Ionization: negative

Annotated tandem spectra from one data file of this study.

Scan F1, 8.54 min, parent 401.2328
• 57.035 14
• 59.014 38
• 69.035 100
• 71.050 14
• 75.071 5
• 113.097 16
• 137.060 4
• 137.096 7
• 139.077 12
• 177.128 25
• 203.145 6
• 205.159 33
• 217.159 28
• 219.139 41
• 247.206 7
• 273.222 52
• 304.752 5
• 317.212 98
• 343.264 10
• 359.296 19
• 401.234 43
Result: Tentative composition C24H33O5-.
Peak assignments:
57.035: C3H5O-
59.014: C2H3O2-
69.035: C4H5O-
71.050: C4H7O-
113.097: C7H13O-
137.060: C8H9O2-
137.096: C9H13O-
139.077: C8H11O2-
177.128: C12H17O-
203.145: C14H19O-
205.159: C14H21O-
217.159: C15H21O-
219.139: C14H19O2-
247.206: C17H27O-
273.222: C19H29O-
317.212: C20H29O3- loss of C4H4O2
401.234: C24H33O5- (precursor)

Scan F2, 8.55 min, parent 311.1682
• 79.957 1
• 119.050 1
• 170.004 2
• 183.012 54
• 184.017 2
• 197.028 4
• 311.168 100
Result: C17H27O3S-; most likely C17H28O3S as [M-H]-. No structure assigned. Class: Benzene and substituted derivatives.
Peak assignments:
183.012: C8H7O3S-
197.028: C9H9O3S-
311.168: C17H27O3S- (precursor)
Ranked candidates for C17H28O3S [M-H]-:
0.13 4-undecan-3-ylbenzenesulfonic acid, CCCCCCCCC(CC)c1ccc(S(=O)(=O)O)cc1
0.11 4-undecan-6-ylbenzenesulfonic acid, CCCCCC(CCCCC)c1ccc(S(=O)(=O)O)cc1
0.07 C11-LAS, CCCCCCC(CCCC)c1ccc(S(=O)(=O)O)cc1
0.07 4-undecan-2-ylbenzenesulfonic acid, CCCCCCCCCC(C)c1ccc(S(=O)(=O)O)cc1
0.62 other

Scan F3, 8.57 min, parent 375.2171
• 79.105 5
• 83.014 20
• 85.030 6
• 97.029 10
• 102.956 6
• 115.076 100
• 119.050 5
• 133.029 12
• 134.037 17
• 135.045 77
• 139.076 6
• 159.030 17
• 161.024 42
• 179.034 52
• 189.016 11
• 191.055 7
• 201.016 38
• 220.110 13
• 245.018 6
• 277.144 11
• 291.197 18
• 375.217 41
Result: C22H31O5-; most likely C22H32O5 as [M-H]-. No structure assigned.
Peak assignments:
83.014: C4H3O2-
85.030: C4H5O2-
97.029: C5H5O2-
115.076: C6H11O2-
119.050: C8H7O-
133.029: C8H5O2-
134.037: C8H6O2-•
135.045: C8H7O2-
139.076: C8H11O2-
159.030: C6H7O5-
161.024: C9H5O3-
179.034: C9H7O4-
220.110: C13H16O3-•
277.144: C16H21O4- loss of C6H10O
375.217: C22H31O5- (precursor)

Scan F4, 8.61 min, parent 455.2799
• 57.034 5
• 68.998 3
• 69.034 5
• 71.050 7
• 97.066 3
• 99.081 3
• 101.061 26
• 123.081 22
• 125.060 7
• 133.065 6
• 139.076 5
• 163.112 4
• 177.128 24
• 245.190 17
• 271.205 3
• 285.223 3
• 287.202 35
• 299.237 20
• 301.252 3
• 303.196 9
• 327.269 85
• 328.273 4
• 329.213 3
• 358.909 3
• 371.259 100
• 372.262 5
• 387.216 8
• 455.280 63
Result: Tentative composition C28H39O5-.
Peak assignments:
57.034: C3H5O-
69.034: C4H5O-
71.050: C4H7O-
101.061: C5H9O2-
123.081: C8H11O-
125.060: C7H9O2-
133.065: C9H9O-
139.076: C8H11O2-
177.128: C12H17O-
245.190: C17H25O-
287.202: C19H27O2-
299.237: C21H31O-
303.196: C19H27O3-
327.269: C23H35O-
371.259: C24H35O3- loss of C4H4O2
387.216: C23H31O5- loss of C5H8
455.280: C28H39O5- (precursor)

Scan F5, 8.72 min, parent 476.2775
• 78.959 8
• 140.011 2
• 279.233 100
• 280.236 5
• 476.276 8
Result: C23H43NO7P-; most likely C23H44NO7P as [M-H]-. No structure assigned. Class: Glycerophospholipids.
Peak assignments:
78.959: O3P-
279.233: C18H31O2-
476.276: C23H43NO7P- (precursor)

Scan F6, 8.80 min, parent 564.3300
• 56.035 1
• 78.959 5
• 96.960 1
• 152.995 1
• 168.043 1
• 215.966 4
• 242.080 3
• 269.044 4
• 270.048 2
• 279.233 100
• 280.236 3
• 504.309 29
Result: Lipid: LPC 18:2 (C26H50NO7P, [M+HCOO]-). The chain is known only by its carbons and double bonds.
Peak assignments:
78.959: O3P-
279.233: C18H31O2-
504.309: C25H47NO7P- loss of C2H4O2

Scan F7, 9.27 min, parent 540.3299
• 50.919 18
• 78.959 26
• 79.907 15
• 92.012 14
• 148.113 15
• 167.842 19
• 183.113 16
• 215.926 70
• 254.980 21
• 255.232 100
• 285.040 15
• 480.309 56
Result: lysophosphatidylcholine; LPC 16:0; C24H50NO7P; [M+HCOO]-.
Peak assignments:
78.959: O3P-
148.113: C10H14N-
255.232: C16H31O2-
480.309: C23H47NO7P- loss of C2H4O2

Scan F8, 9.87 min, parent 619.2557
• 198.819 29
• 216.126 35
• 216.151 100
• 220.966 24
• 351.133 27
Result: Unassigned.

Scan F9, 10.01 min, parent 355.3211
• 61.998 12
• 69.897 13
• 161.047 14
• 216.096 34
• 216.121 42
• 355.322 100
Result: Unknown.

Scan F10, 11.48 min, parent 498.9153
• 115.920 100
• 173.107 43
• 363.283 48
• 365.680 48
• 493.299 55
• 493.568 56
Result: No annotation.

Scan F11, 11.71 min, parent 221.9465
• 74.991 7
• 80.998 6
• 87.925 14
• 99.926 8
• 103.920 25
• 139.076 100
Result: Unassigned.

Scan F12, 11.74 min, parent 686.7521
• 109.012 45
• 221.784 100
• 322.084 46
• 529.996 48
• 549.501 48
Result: Unknown.
